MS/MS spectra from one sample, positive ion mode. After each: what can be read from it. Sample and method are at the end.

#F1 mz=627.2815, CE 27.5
{243.1130, 26} C14H15N2O2+
{267.1130, 9} C16H15N2O2+
{325.1556, 8} C19H21N2O3+
{327.1346, 6} C18H19N2O4+
{465.1869, 12}
{535.2343, 8} C32H31N4O4+ (loss of C3H8O3)
{549.2513, 12} C33H33N4O4+ (loss of C2H6O3)
{567.2605, 70} C33H35N4O5+ (loss of C2H4O2)
{595.2552, 50} C34H35N4O6+ (loss of CH4O)
{627.2819, 100} C35H39N4O7+ precursor
C35H39N4O7+; most likely C35H38N4O7 as [M+H]+. No structure assigned. Confidence 0.98.
Candidates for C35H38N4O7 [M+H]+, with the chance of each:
  C=CC1=C(C)C(=CC2=NC(=C3c4[nH]c(Cc5[nH]c(C=O)c(C)c5CC)c(C)c4C(=O)C3C(=O)OC)C(CCC(=O)O)C2C)NC1=O, p=0.11
  other, p=0.89

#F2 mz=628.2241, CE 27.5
{103.0548, 7} C8H7+
{120.0811, 100} C8H10N+
{131.0491, 2}
{163.0397, 2}
{166.0865, 48} C9H12NO2+
Tentative composition C28H38NO15+. Class: Carboxylic acids and derivatives. Confidence 0.81.

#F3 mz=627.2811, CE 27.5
{105.0703, 15} C8H9+
{243.1130, 28} C14H15N2O2+
{325.1541, 13}
{465.1886, 17}
{479.2066, 9} C28H31O7+ (loss of C7H8N4)
{535.2322, 9}
{549.2518, 16} C33H33N4O4+ (loss of C2H6O3)
{567.2607, 93} C33H35N4O5+ (loss of C2H4O2)
{595.2553, 100} C34H35N4O6+ (loss of CH4O)
{627.2808, 49} C35H39N4O7+ precursor
C35H39N4O7+; most likely C35H38N4O7 as [M+H]+. No structure assigned. Confidence 0.96.
Candidates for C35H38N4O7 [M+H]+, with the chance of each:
  C=CC1=C(C)C(=CC2=NC(=C3c4[nH]c(Cc5[nH]c(C=O)c(C)c5CC)c(C)c4C(=O)C3C(=O)OC)C(CCC(=O)O)C2C)NC1=O, p=0.11
  other, p=0.89

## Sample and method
Organism listed for the study: Adiantum capillus-veneris
Instrument: Q Exactive
Study: Reference metabolome of Adiantum capillus-veneris, several tissues, redundant spectra removed
